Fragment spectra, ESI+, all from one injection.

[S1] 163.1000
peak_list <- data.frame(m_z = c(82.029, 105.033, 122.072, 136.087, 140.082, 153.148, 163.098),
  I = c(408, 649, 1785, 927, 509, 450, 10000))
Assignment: Fragments: 136.087 C7H10N3+, 122.072 C6H8N3+. The ion is C8H11N4+. RT 4.8 min.

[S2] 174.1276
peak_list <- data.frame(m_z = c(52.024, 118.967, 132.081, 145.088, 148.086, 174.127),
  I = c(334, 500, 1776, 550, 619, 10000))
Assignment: C12H16N+; most likely C12H15N as [M+H]+. No structure assigned. RT 4.9 min.

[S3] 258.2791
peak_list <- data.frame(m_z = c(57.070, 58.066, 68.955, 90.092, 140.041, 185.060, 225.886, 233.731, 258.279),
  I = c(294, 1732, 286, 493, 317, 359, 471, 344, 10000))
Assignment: Fragment formulas: 90.092 C4H12NO+, 58.066 C3H8N+. The ion is C16H36NO+. RT 2.3 min.

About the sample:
MS platform: Q Exactive
Study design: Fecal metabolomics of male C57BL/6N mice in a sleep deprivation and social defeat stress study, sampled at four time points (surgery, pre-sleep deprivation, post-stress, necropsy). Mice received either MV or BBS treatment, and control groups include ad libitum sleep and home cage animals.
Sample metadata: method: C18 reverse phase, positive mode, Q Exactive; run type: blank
Study: ONR Primary - Stool
